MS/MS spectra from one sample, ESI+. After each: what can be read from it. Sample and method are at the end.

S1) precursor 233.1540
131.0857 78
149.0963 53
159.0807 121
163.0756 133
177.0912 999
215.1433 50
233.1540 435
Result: Ion formula C15H21O2+; adduct and structure open. Estimated probability 1.00. Retention 9.4 min.
Annotated peaks: 131.0857 C10H11+ (loss of C5H10O2) | 149.0963 C10H13O+ (loss of C5H8O) | 159.0807 C11H11O+ (loss of C4H10O) | 163.0756 C10H11O2+ (loss of C5H10) | 177.0912 C11H13O2+ (loss of C4H8) | 215.1433 C15H19O+ (loss of H2O) | 233.1540 precursor

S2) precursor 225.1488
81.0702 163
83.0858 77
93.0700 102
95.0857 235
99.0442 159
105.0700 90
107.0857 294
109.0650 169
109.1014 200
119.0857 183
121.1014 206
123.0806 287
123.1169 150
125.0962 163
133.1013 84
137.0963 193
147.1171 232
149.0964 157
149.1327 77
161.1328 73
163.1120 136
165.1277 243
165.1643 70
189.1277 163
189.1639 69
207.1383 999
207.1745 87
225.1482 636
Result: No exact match. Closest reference: FA 18:2;O3 ([M+H-2H2O]+ 293.2111), shifted by -68.0626 (-C5H8). (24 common, 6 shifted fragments) That gives C13H21O3+. Treat the relationship as a lead only. Retention 9.5 min.
Annotated peaks: 81.0702 C6H9+ (loss of C7H12O3) | 83.0858 C6H11+ (loss of C7H10O3) | 93.0700 C7H9+ (loss of C6H12O3) | 95.0857 C7H11+ (loss of C6H10O3) | 105.0700 C8H9+ (loss of C5H12O3) | 107.0857 C8H11+ (loss of C5H10O3) | 109.0650 C7H9O+ (loss of C6H12O2) | 109.1014 C8H13+ (loss of C5H8O3) | 119.0857 C9H11+ (loss of C4H10O3) | 121.1014 C9H13+ (loss of C4H8O3) | 123.0806 C8H11O+ (loss of C5H10O2) | 123.1169 C9H15+ (loss of C4H6O3) | 125.0962 C8H13O+ (loss of C5H8O2) | 133.1013 C10H13+ (loss of C3H8O3) | 137.0963 C9H13O+ (loss of C4H8O2) | 147.1171 C11H15+ (loss of C2H6O3) | 149.0964 C10H13O+ (loss of C3H8O2) | 149.1327 C11H17+ (loss of C2H4O3) | 161.1328 C12H17+ (loss of CH2O2 + H2O) | 163.1120 C11H15O+ (loss of C2H6O2) | 189.1277 C13H17O+ (loss of 2 H2O) | 207.1383 C13H19O2+ (loss of H2O) | 225.1482 precursor

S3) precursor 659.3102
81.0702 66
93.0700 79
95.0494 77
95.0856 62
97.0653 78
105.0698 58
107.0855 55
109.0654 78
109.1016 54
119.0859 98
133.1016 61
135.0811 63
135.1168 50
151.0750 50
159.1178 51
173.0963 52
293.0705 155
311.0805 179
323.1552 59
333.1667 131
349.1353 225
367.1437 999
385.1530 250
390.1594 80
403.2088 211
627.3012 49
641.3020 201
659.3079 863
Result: Ion C34H40FN8O5+; neutral C34H39FN8O5, RDBE 19; structure open. Retention 9.3 min.
Annotated peaks: 81.0702 C6H9+ | 93.0700 C7H9+ | 95.0494 C6H7O+ | 95.0856 C7H11+ | 97.0653 C6H9O+ | 105.0698 C8H9+ | 107.0855 C8H11+ | 109.1016 C8H13+ | 135.1168 C10H15+ | 151.0750 C9H11O2+ | 173.0963 C12H13O+ | 311.0805 C13H8FN8O+ | 333.1667 C15H21N6O3+ | 349.1353 C21H18FN2O2+ | 403.2088 C19H27N6O4+ | 641.3020 C34H38FN8O4+ (loss of H2O) | 659.3079 precursor

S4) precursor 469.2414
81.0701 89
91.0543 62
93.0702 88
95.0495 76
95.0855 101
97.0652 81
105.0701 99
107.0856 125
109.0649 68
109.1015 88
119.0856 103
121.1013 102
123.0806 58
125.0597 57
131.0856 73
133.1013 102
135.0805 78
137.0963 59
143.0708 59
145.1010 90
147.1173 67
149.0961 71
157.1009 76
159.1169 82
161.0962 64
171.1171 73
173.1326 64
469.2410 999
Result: Ion C22H38NaO9+, likely [M+Na]+ of C22H38O9; structure open. Another ion of the same compound would help confirm this. Estimated probability 0.93. Retention 9.4 min.
Annotated peaks: 81.0701 C6H9+ | 91.0543 C7H7+ | 93.0702 C7H9+ | 95.0495 C6H7O+ | 95.0855 C7H11+ | 97.0652 C6H9O+ | 105.0701 C8H9+ | 107.0856 C8H11+ | 109.0649 C7H9O+ | 109.1015 C8H13+ | 119.0856 C9H11+ | 121.1013 C9H13+ | 123.0806 C8H11O+ | 125.0597 C7H9O2+ | 131.0856 C10H11+ | 133.1013 C10H13+ | 135.0805 C9H11O+ | 137.0963 C9H13O+ | 143.0708 C7H11O3+ | 145.1010 C11H13+ | 147.1173 C11H15+ | 149.0961 C10H13O+ | 157.1009 C12H13+ | 159.1169 C12H15+ | 161.0962 C11H13O+ | 171.1171 C13H15+ | 173.1326 C13H17+ | 469.2410 precursor

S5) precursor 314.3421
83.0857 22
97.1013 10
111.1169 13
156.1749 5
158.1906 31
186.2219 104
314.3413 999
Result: Ion formula C20H44NO+; adduct and structure open. Estimated probability 0.99. Retention 9.5 min.
Chance of each structure for C20H44NO [M]+: decyl-(8-hydroxyoctyl)-dimethylazanium, CCCCCCCCCC[N+](C)(C)CCCCCCCCO, p=0.10 | something else, p=0.90
Annotated peaks: 83.0857 C6H11+ | 97.1013 C7H13+ | 111.1169 C8H15+ | 156.1749 C10H22N+ (loss of C10H22O) | 158.1906 C10H24N+ (loss of C10H20O) | 186.2219 C12H28N+ (loss of C8H16O) | 314.3413 precursor

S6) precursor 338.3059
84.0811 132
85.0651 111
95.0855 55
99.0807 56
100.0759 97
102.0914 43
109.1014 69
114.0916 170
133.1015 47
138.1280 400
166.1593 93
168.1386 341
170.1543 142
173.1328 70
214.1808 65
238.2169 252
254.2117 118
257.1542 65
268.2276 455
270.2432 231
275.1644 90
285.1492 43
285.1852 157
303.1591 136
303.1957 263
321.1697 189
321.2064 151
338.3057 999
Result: Ion formula C21H40NO2+; adduct and structure open. Estimated probability 0.98. Retention 8.4 min.
Annotated peaks: 84.0811 C5H10N+ | 85.0651 C5H9O+ | 95.0855 C7H11+ | 99.0807 C6H11O+ | 100.0759 C5H10NO+ | 102.0914 C5H12NO+ | 109.1014 C8H13+ | 114.0916 C6H12NO+ | 133.1015 C10H13+ | 138.1280 C9H16N+ | 166.1593 C11H20N+ (loss of C10H20O2) | 168.1386 C10H18NO+ (loss of C11H22O) | 170.1543 C10H20NO+ (loss of C11H20O) | 173.1328 C13H17+ (loss of C8H23NO2) | 214.1808 C12H24NO2+ (loss of C9H16) | 238.2169 C15H28NO+ (loss of C6H12O) | 254.2117 C15H28NO2+ (loss of C6H12) | 268.2276 C16H30NO2+ (loss of C5H10) | 270.2432 C16H32NO2+ (loss of C5H8) | 338.3057 precursor

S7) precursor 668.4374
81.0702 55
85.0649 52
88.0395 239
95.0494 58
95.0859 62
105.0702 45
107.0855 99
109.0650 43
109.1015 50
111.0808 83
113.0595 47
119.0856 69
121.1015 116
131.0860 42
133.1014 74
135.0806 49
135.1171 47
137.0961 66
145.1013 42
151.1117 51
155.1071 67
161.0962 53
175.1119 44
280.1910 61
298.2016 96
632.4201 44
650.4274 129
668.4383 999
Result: Ion formula C36H62NO10+; adduct and structure open. Estimated probability 0.99. Retention 8.4 min.
Annotated peaks: 81.0702 C6H9+ | 85.0649 C5H9O+ | 88.0395 C3H6NO2+ | 95.0494 C6H7O+ | 95.0859 C7H11+ | 105.0702 C8H9+ | 107.0855 C8H11+ | 109.0650 C7H9O+ | 109.1015 C8H13+ | 111.0808 C7H11O+ | 113.0595 C6H9O2+ | 119.0856 C9H11+ | 121.1015 C9H13+ | 131.0860 C10H11+ | 133.1014 C10H13+ | 135.0806 C9H11O+ | 135.1171 C10H15+ | 137.0961 C9H13O+ | 145.1013 C11H13+ | 151.1117 C10H15O+ | 155.1071 C9H15O2+ | 161.0962 C11H13O+ | 175.1119 C12H15O+ | 280.1910 C16H26NO3+ | 298.2016 C16H28NO4+ | 650.4274 C36H60NO9+ (loss of H2O) | 668.4383 precursor

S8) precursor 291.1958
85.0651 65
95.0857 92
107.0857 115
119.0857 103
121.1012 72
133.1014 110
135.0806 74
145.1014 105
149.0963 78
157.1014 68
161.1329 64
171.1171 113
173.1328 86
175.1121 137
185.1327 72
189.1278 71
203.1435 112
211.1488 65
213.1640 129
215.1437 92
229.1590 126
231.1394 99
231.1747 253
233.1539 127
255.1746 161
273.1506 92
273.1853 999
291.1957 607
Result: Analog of parthenolide (C=C1C(=O)OC2C1CCC(C)=CCCC1(C)OC21); mass difference +42.0470, +C3H6. 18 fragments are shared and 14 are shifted. Formula C18H26O3, [M+H]+. Treat the relationship as a lead only. Retention 9.1 min.
Annotated peaks: 95.0857 C7H11+ (loss of C11H16O3) | 107.0857 C8H11+ (loss of C10H16O3) | 119.0857 C9H11+ (loss of C9H16O3) | 121.1012 C9H13+ (loss of C9H14O3) | 133.1014 C10H13+ (loss of C8H14O3) | 145.1014 C11H13+ (loss of C7H14O3) | 157.1014 C12H13+ (loss of C6H14O3) | 161.1329 C12H17+ (loss of C6H10O3) | 171.1171 C13H15+ (loss of C5H12O3) | 173.1328 C13H17+ (loss of C5H10O3) | 175.1121 C12H15O+ (loss of C6H12O2) | 185.1327 C14H17+ (loss of C4H10O3) | 189.1278 C13H17O+ (loss of C5H10O2) | 203.1435 C14H19O+ (loss of C4H8O2) | 213.1640 C16H21+ (loss of C2H6O3) | 215.1437 C15H19O+ (loss of C3H8O2) | 231.1747 C16H23O+ (loss of C2H4O2) | 233.1539 C15H21O2+ (loss of C3H6O) | 255.1746 C18H23O+ (loss of 2 H2O) | 273.1853 C18H25O2+ (loss of H2O) | 291.1957 precursor

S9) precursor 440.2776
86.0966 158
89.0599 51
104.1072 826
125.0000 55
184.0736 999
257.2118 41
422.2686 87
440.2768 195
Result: Level 3: LPC 12:0 | C20H42NO7P | [M+H]+. Retention 8.8 min.
Annotated peaks: 86.0966 C5H12N+ | 89.0599 C4H9O2+ | 104.1072 C5H14NO+ | 125.0000 C2H6O4P+ | 184.0736 C5H15NO4P+ | 257.2118 C15H29O3+ (loss of C5H14NO4P) | 440.2768 precursor

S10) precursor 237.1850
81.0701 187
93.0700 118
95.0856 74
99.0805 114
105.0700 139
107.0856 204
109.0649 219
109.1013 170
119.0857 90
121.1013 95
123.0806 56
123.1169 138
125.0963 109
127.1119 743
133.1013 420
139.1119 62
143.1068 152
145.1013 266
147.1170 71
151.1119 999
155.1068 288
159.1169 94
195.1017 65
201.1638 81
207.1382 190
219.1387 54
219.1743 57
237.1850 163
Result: Ion formula C15H25O2+; adduct and structure open. Estimated probability 1.00. Retention 8.6 min.
Annotated peaks: 81.0701 C6H9+ (loss of C9H16O2) | 93.0700 C7H9+ (loss of C8H16O2) | 95.0856 C7H11+ (loss of C8H14O2) | 99.0805 C6H11O+ (loss of C9H14O) | 105.0700 C8H9+ (loss of C7H16O2) | 107.0856 C8H11+ (loss of C7H14O2) | 109.0649 C7H9O+ (loss of C8H16O) | 109.1013 C8H13+ (loss of C7H12O2) | 119.0857 C9H11+ (loss of C6H14O2) | 121.1013 C9H13+ (loss of C6H12O2) | 123.0806 C8H11O+ (loss of C7H14O) | 123.1169 C9H15+ (loss of C6H10O2) | 125.0963 C8H13O+ (loss of C7H12O) | 127.1119 C8H15O+ (loss of C7H10O) | 133.1013 C10H13+ (loss of C5H12O2) | 139.1119 C9H15O+ (loss of C6H10O) | 143.1068 C8H15O2+ (loss of C7H10) | 147.1170 C11H15+ (loss of C4H10O2) | 151.1119 C10H15O+ (loss of C5H10O) | 155.1068 C9H15O2+ (loss of C6H10) | 159.1169 C12H15+ (loss of C3H10O2) | 201.1638 C15H21+ (loss of 2 H2O) | 207.1382 C13H19O2+ (loss of C2H6) | 219.1743 C15H23O+ (loss of H2O) | 237.1850 precursor

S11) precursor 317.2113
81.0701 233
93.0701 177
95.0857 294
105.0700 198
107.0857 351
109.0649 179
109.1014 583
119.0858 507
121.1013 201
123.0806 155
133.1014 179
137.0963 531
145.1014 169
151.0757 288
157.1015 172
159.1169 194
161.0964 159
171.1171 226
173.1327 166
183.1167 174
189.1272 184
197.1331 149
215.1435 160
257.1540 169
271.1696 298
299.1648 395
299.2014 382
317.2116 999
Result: Ion formula C20H29O3+; adduct and structure open. Estimated probability 1.00. Retention 9.5 min.
Annotated peaks: 81.0701 C6H9+ | 93.0701 C7H9+ | 95.0857 C7H11+ | 105.0700 C8H9+ | 107.0857 C8H11+ | 109.0649 C7H9O+ | 109.1014 C8H13+ | 119.0858 C9H11+ (loss of C11H18O3) | 121.1013 C9H13+ (loss of C11H16O3) | 123.0806 C8H11O+ (loss of C12H18O2) | 133.1014 C10H13+ (loss of C10H16O3) | 137.0963 C9H13O+ (loss of C11H16O2) | 145.1014 C11H13+ (loss of C9H16O3) | 151.0757 C9H11O2+ (loss of C11H18O) | 157.1015 C12H13+ (loss of C8H16O3) | 159.1169 C12H15+ (loss of C8H14O3) | 161.0964 C11H13O+ (loss of C9H16O2) | 171.1171 C13H15+ (loss of C7H14O3) | 173.1327 C13H17+ (loss of C7H12O3) | 183.1167 C14H15+ (loss of C6H14O3) | 189.1272 C13H17O+ (loss of C7H12O2) | 197.1331 C15H17+ (loss of C5H12O3) | 215.1435 C15H19O+ (loss of C5H10O2) | 257.1540 C17H21O2+ (loss of C3H8O) | 271.1696 C18H23O2+ (loss of C2H6O) | 299.2014 C20H27O2+ (loss of H2O) | 317.2116 precursor

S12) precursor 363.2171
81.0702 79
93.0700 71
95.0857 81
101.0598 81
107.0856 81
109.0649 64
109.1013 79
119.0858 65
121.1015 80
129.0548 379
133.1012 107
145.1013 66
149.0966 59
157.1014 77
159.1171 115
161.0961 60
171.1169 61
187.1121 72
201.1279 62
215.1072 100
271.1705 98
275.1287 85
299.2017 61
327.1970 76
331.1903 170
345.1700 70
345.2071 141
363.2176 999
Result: Ion formula C21H31O5+; adduct and structure open. Estimated probability 1.00. Retention 9.2 min.
Annotated peaks: 81.0702 C6H9+ | 93.0700 C7H9+ | 95.0857 C7H11+ | 101.0598 C5H9O2+ | 107.0856 C8H11+ | 109.0649 C7H9O+ | 109.1013 C8H13+ | 119.0858 C9H11+ | 121.1015 C9H13+ | 129.0548 C6H9O3+ | 133.1012 C10H13+ | 145.1013 C11H13+ | 149.0966 C10H13O+ | 157.1014 C12H13+ | 159.1171 C12H15+ | 161.0961 C11H13O+ | 171.1169 C13H15+ (loss of C8H16O5) | 187.1121 C13H15O+ (loss of C8H16O4) | 201.1279 C14H17O+ (loss of C7H14O4) | 215.1072 C14H15O2+ (loss of C7H16O3) | 271.1705 C18H23O2+ (loss of C3H8O3) | 275.1287 C16H19O4+ (loss of C5H12O) | 299.2017 C20H27O2+ (loss of CH2O2 + H2O) | 331.1903 C20H27O4+ (loss of CH4O) | 345.2071 C21H29O4+ (loss of H2O) | 363.2176 precursor

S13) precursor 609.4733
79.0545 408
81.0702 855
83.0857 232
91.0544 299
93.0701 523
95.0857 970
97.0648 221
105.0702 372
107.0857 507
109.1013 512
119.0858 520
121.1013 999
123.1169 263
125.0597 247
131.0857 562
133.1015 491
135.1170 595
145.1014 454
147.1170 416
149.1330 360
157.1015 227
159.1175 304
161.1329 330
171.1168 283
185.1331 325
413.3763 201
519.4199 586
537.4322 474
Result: Ion formula probably C36H65O7+. Estimated probability 0.55. Retention 8.6 min.
Annotated peaks: 79.0545 C6H7+ | 81.0702 C6H9+ | 83.0857 C6H11+ | 91.0544 C7H7+ | 93.0701 C7H9+ | 95.0857 C7H11+ | 97.0648 C6H9O+ | 105.0702 C8H9+ | 107.0857 C8H11+ | 109.1013 C8H13+ | 119.0858 C9H11+ | 121.1013 C9H13+ | 123.1169 C9H15+ | 125.0597 C7H9O2+ | 131.0857 C10H11+ | 133.1015 C10H13+ | 135.1170 C10H15+ | 145.1014 C11H13+ | 147.1170 C11H15+ | 149.1330 C11H17+ | 157.1015 C12H13+ | 159.1175 C12H15+ | 161.1329 C12H17+ | 171.1168 C13H15+ | 185.1331 C14H17+ | 519.4199 C36H55O2+ (loss of H10O5) | 537.4322 C36H57O3+ (loss of H8O4)

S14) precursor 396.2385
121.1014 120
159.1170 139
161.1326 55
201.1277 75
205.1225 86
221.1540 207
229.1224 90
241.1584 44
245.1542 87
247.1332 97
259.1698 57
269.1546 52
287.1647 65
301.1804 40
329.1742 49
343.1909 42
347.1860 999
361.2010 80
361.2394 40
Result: Ion formula C21H34NO6+; adduct and structure open. Estimated probability 1.00. Retention 8.6 min.
Annotated peaks: 121.1014 C9H13+ | 159.1170 C12H15+ | 161.1326 C12H17+ | 201.1277 C14H17O+ (loss of C7H17NO5) | 205.1225 C13H17O2+ (loss of C8H17NO4) | 221.1540 C14H21O2+ (loss of C7H13NO4) | 245.1542 C16H21O2+ (loss of C5H13NO4) | 247.1332 C15H19O3+ (loss of C6H15NO3) | 259.1698 C17H23O2+ (loss of C4H11NO4) | 269.1546 C18H21O2+ (loss of C3H13NO4) | 287.1647 C18H23O3+ (loss of C3H11NO3) | 301.1804 C19H25O3+ (loss of C2H9NO3) | 329.1742 C20H25O4+ (loss of CH9NO2) | 343.1909 C21H27O4+ (loss of 2 H2O + NH3) | 347.1860 C20H27O5+ (loss of CH7NO) | 361.2010 C21H29O5+ (loss of H2O + NH3)

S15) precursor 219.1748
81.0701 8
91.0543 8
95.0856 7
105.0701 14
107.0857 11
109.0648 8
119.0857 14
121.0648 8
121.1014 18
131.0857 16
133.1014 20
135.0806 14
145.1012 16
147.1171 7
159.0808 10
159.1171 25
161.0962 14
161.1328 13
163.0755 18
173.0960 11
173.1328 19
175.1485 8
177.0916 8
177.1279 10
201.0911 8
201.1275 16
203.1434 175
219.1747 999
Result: Ion formula C15H23O+; adduct and structure open. Estimated probability 1.00. Retention 9.0 min.
Annotated peaks: 81.0701 C6H9+ (loss of C9H14O) | 91.0543 C7H7+ (loss of C8H16O) | 95.0856 C7H11+ (loss of C8H12O) | 105.0701 C8H9+ (loss of C7H14O) | 107.0857 C8H11+ (loss of C7H12O) | 109.0648 C7H9O+ (loss of C8H14) | 119.0857 C9H11+ (loss of C6H12O) | 121.0648 C8H9O+ (loss of C7H14) | 121.1014 C9H13+ (loss of C6H10O) | 131.0857 C10H11+ (loss of C5H12O) | 133.1014 C10H13+ (loss of C5H10O) | 135.0806 C9H11O+ (loss of C6H12) | 145.1012 C11H13+ (loss of C4H10O) | 147.1171 C11H15+ (loss of C4H8O) | 159.1171 C12H15+ (loss of C3H8O) | 161.0962 C11H13O+ (loss of C4H10) | 161.1328 C12H17+ (loss of C3H6O) | 173.1328 C13H17+ (loss of C2H6O) | 175.1485 C13H19+ (loss of C2H4O) | 177.1279 C12H17O+ (loss of C3H6) | 203.1434 C14H19O+ (loss of CH4) | 219.1747 precursor

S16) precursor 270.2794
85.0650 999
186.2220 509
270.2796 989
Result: Ion formula C17H36NO+; adduct and structure open. Possibly formed in the source. Estimated probability 1.00. Retention 8.6 min.
Annotated peaks: 85.0650 C5H9O+ (loss of C12H27N) | 186.2220 C12H28N+ (loss of C5H8O) | 270.2796 precursor

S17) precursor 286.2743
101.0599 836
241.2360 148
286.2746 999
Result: Ion formula C17H36NO2+; adduct and structure open. Estimated probability 1.00. Retention 8.9 min.
Annotated peaks: 101.0599 C5H9O2+ (loss of C12H27N) | 286.2746 precursor

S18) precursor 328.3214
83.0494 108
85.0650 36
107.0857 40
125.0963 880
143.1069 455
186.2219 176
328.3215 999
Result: Ion formula C20H42NO2+; adduct and structure open. Estimated probability 0.99. Retention 8.4 min.
Annotated peaks: 83.0494 C5H7O+ | 85.0650 C5H9O+ | 107.0857 C8H11+ | 125.0963 C8H13O+ | 143.1069 C8H15O2+ (loss of C12H27N) | 186.2219 C12H28N+ (loss of C8H14O2) | 328.3215 precursor

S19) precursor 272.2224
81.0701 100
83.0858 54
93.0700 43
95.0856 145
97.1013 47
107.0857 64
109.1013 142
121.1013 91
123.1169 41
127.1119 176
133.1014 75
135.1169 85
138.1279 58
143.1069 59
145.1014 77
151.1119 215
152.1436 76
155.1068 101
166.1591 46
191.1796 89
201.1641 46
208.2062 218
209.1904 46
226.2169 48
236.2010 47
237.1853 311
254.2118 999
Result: Ion C15H30NO3+, likely [M+H]+ of C15H29NO3; structure open. Estimated probability 0.96. Retention 8.8 min.
Chance of each structure for C15H29NO3 [M+H]+: 15-amino-15-oxopentadecanoic acid, NC(=O)CCCCCCCCCCCCCC(=O)O (in silico), p=0.16 | something else, p=0.84
Annotated peaks: 81.0701 C6H9+ (loss of C9H21NO3) | 83.0858 C6H11+ (loss of C9H19NO3) | 93.0700 C7H9+ (loss of C8H21NO3) | 95.0856 C7H11+ (loss of C8H19NO3) | 97.1013 C7H13+ (loss of C8H17NO3) | 107.0857 C8H11+ (loss of C7H19NO3) | 109.1013 C8H13+ (loss of C7H17NO3) | 121.1013 C9H13+ (loss of C6H17NO3) | 123.1169 C9H15+ (loss of C6H15NO3) | 127.1119 C8H15O+ (loss of C7H15NO2) | 133.1014 C10H13+ (loss of C5H17NO3) | 135.1169 C10H15+ (loss of C5H15NO3) | 138.1279 C9H16N+ (loss of C6H14O3) | 143.1069 C8H15O2+ (loss of C7H15NO) | 145.1014 C11H13+ (loss of C4H17NO3) | 152.1436 C10H18N+ (loss of C5H12O3) | 155.1068 C9H15O2+ (loss of C6H15NO) | 166.1591 C11H20N+ (loss of C4H10O3) | 191.1796 C14H23+ (loss of CH7NO3) | 201.1641 C15H21+ (loss of H9NO3) | 208.2062 C14H26N+ (loss of CH2O2 + H2O) | 209.1904 C14H25O+ (loss of CH5NO2) | 226.2169 C14H28NO+ (loss of CH2O2) | 236.2010 C15H26NO+ (loss of 2 H2O) | 237.1853 C15H25O2+ (loss of H2O + NH3) | 254.2118 C15H28NO2+ (loss of H2O)

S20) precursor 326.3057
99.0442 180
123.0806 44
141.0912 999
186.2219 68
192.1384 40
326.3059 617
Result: Ion formula C20H40NO2+; adduct and structure open. Estimated probability 1.00. Retention 8.8 min.
Annotated peaks: 99.0442 C5H7O2+ | 123.0806 C8H11O+ | 141.0912 C8H13O2+ (loss of C12H27N) | 186.2219 C12H28N+ (loss of C8H12O2) | 326.3059 precursor

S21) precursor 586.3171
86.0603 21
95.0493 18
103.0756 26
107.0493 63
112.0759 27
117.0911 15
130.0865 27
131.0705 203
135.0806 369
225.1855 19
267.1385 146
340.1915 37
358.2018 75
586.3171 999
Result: Ion C36H44NO6+, likely [M+H]+ of C36H43NO6; structure open. Likely class: Benzene and substituted derivatives. Estimated probability 0.92. Retention 9.0 min.
Chance of each structure for C36H43NO6 [M+H]+: CC(C)(c1ccc(O)cc1)c1ccc(OCC(O)CNCC(O)COc2ccc(C(C)(C)c3ccc(O)cc3)cc2)cc1 (in silico), p=0.18 | something else, p=0.82
Annotated peaks: 86.0603 C4H8NO+ | 95.0493 C6H7O+ | 103.0756 C5H11O2+ | 107.0493 C7H7O+ | 112.0759 C6H10NO+ | 117.0911 C6H13O2+ | 130.0865 C6H12NO2+ | 131.0705 C6H11O3+ | 135.0806 C9H11O+ | 225.1855 C14H25O2+ | 267.1385 C18H19O2+ | 340.1915 C21H26NO3+ | 358.2018 C21H28NO4+ | 586.3171 precursor

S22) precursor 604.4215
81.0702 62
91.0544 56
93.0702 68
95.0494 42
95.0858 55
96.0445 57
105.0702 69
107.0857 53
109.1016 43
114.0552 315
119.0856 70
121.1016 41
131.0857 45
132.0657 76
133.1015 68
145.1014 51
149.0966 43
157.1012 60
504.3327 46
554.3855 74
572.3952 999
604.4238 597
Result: Ion formula C35H58NO7+; adduct and structure open. Estimated probability 0.99. Retention 8.8 min.
Annotated peaks: 81.0702 C6H9+ | 91.0544 C7H7+ | 93.0702 C7H9+ | 95.0494 C6H7O+ | 95.0858 C7H11+ | 96.0445 C5H6NO+ | 105.0702 C8H9+ | 107.0857 C8H11+ | 109.1016 C8H13+ | 114.0552 C5H8NO2+ | 119.0856 C9H11+ | 121.1016 C9H13+ | 131.0857 C10H11+ | 132.0657 C5H10NO3+ | 133.1015 C10H13+ | 145.1014 C11H13+ | 149.0966 C10H13O+ | 157.1012 C12H13+ | 504.3327 C29H46NO6+ (loss of C6H12O) | 554.3855 C34H52NO5+ (loss of CH6O2) | 572.3952 C34H54NO6+ (loss of CH4O) | 604.4238 precursor

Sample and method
Source given for the study: environmental samples
Instrument: Q Exactive
Material: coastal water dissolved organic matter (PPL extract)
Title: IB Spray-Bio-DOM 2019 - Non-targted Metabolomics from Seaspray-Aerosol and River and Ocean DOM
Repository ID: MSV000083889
